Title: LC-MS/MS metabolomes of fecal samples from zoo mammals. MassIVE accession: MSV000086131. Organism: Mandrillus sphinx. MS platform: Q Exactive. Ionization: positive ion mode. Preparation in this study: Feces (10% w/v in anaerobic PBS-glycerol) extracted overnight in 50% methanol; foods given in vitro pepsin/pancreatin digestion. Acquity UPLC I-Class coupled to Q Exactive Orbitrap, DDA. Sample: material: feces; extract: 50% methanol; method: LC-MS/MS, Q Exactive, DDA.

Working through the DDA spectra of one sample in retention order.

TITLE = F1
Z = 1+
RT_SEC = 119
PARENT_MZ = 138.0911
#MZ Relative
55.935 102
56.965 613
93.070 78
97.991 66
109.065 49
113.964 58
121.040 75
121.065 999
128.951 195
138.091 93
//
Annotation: Ion formula C8H12NO+; adduct and structure open. Estimated probability 0.97.
Assigned peaks: 93.070 = C7H9+ (CH3NO lost) | 109.065 = C7H9O+ (CH3N lost) | 121.065 = C8H9O+ (NH3 lost) | 138.091 = C8H12NO+ precursor

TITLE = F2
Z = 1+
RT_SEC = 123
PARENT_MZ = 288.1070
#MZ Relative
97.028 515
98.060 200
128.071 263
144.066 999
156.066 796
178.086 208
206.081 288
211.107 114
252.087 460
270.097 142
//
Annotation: Ion formula C12H18NO7+; adduct and structure open. Estimated probability 0.99.
Assigned peaks: 97.028 = C5H5O2+ | 98.060 = C5H8NO+ | 128.071 = C6H10NO2+ | 144.066 = C6H10NO3+ | 156.066 = C7H10NO3+ | 178.086 = C10H12NO2+ | 206.081 = C11H12NO3+ (CH6O4 lost) | 252.087 = C12H14NO5+ (2 H2O lost) | 270.097 = C12H16NO6+ (H2O lost)

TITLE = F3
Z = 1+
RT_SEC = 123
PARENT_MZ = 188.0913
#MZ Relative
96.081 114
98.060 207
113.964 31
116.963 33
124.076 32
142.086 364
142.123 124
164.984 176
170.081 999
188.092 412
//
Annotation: Ion formula C8H14NO4+; adduct and structure open. Estimated probability 0.99.
Assigned peaks: 96.081 = C6H10N+ (C2H4O4 lost) | 98.060 = C5H8NO+ (C3H6O3 lost) | 142.086 = C7H12NO2+ (CH2O2 lost) | 170.081 = C8H12NO3+ (H2O lost) | 188.092 = C8H14NO4+ precursor

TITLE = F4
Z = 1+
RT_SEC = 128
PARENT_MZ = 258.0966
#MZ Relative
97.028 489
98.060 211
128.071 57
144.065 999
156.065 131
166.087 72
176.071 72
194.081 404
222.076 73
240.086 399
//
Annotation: C11H16NO6+; most likely C11H15NO6 as [M+H]+. No structure assigned. Estimated probability 0.97.
Assigned peaks: 97.028 = C5H5O2+ | 98.060 = C5H8NO+ | 128.071 = C6H10NO2+ | 144.065 = C6H10NO3+ | 156.065 = C7H10NO3+ | 166.087 = C9H12NO2+ (C2H4O4 lost) | 176.071 = C10H10NO2+ (CH6O4 lost) | 194.081 = C10H12NO3+ (CH2O2 + H2O lost) | 222.076 = C11H12NO4+ (2 H2O lost) | 240.086 = C11H14NO5+ (H2O lost)

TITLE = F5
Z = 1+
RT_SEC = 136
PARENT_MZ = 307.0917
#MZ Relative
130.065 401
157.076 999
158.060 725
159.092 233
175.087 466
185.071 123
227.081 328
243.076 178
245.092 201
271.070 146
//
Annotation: C14H15N2O6+; most likely C14H14N2O6 as [M+H]+. No structure assigned. Estimated probability 0.94.
Assigned peaks: 130.065 = C9H8N+ | 157.076 = C10H9N2+ | 158.060 = C10H8NO+ | 159.092 = C10H11N2+ | 175.087 = C10H11N2O+ | 185.071 = C11H9N2O+ | 227.081 = C13H11N2O2+ (CH4O4 lost) | 243.076 = C13H11N2O3+ (CH2O2 + H2O lost) | 245.092 = C13H13N2O3+ (CH2O3 lost)

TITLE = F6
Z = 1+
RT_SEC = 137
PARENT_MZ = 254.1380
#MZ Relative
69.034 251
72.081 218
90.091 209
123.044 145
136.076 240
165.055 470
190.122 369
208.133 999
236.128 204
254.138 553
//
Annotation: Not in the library, but it fragments like a known compound (O=C(O)CCCCCNC(Cc1ccc(O)cc1)C(=O)O) offset by -42.0106 = -C2H2O. So [M+H]+ of C13H19NO4. The link is tentative.
Assigned peaks: 72.081 = C4H10N+ | 90.091 = C4H12NO+ | 123.044 = C7H7O2+ | 136.076 = C8H10NO+ | 165.055 = C9H9O3+ (C4H11NO lost) | 190.122 = C12H16NO+ (CH2O2 + H2O lost) | 208.133 = C12H18NO2+ (CH2O2 lost) | 236.128 = C13H18NO3+ (H2O lost) | 254.138 = C13H20NO4+ precursor

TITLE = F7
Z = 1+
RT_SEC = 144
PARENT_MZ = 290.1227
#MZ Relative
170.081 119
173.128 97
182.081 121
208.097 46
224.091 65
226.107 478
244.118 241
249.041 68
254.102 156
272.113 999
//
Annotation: Level 3: related to the [M+H]+ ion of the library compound, CC(C)CC(NC(C=O)C(O)C(O)C(O)CO)C(=O)O, with -H4 (-4.0313 Da). Likely C12H19NO7, observed as [M+H]+. Treat the relationship as a lead only.
Assigned peaks: 170.081 = C8H12NO3+ | 182.081 = C9H12NO3+ | 208.097 = C11H14NO3+ (CH6O4 lost) | 226.107 = C11H16NO4+ (CH2O2 + H2O lost) | 244.118 = C11H18NO5+ (CH2O2 lost) | 254.102 = C12H16NO5+ (2 H2O lost) | 272.113 = C12H18NO6+ (H2O lost)

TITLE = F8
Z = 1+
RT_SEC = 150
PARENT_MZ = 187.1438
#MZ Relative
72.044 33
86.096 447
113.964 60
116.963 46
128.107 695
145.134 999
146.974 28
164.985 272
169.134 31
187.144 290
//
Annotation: Ion formula C9H19N2O2+; adduct and structure open. Class: Carboxylic acids and derivatives. May be an in-source fragment. Estimated probability 0.99.
Assigned peaks: 86.096 = C5H12N+ | 128.107 = C7H14NO+ (C2H5NO lost) | 145.134 = C7H17N2O+ (C2H2O lost) | 187.144 = C9H19N2O2+ precursor

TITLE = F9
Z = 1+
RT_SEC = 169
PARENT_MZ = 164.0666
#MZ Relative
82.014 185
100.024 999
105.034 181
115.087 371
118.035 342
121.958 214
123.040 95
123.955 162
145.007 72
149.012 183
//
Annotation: Unknown.

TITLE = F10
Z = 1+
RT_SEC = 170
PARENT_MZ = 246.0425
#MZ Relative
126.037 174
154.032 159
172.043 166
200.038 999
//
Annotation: C9H12NO5S+; most likely C9H11NO5S as [M+H]+. No structure assigned. Class: Carboxylic acids and derivatives. Estimated probability 0.99.
Assigned peaks: 126.037 = C6H8NS+ | 154.032 = C7H8NOS+ (C2H4O4 lost) | 172.043 = C7H10NO2S+ (C2H2O3 lost) | 200.038 = C8H10NO3S+ (CH2O2 lost)

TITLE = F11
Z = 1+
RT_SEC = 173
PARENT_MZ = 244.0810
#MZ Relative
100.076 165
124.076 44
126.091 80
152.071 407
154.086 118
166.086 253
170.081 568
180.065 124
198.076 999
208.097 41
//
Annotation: C10H14NO6+; most likely C10H13NO6 as [M+H]+. No structure assigned. Estimated probability 0.87.
Assigned peaks: 100.076 = C5H10NO+ | 124.076 = C7H10NO+ | 126.091 = C7H12NO+ | 152.071 = C8H10NO2+ (C2H4O4 lost) | 154.086 = C8H12NO2+ (C2H2O4 lost) | 166.086 = C9H12NO2+ (CH2O4 lost) | 170.081 = C8H12NO3+ (C2H2O3 lost) | 180.065 = C9H10NO3+ (CH2O2 + H2O lost) | 198.076 = C9H12NO4+ (CH2O2 lost)

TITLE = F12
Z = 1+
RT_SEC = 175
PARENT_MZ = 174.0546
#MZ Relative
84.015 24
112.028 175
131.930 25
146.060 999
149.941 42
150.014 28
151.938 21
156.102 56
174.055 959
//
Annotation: C10H8NO2+; most likely C10H7NO2 as [M+H]+. No structure assigned. Estimated probability 0.95.
Assigned peaks: 146.060 = C9H8NO+ (CO lost) | 174.055 = C10H8NO2+ precursor
Ranked candidates for C10H7NO2 [M+H]+: 2-quinolinecarboxylic acid, O=C(O)c1ccc2ccccc2n1 (0.47) | other (0.53)
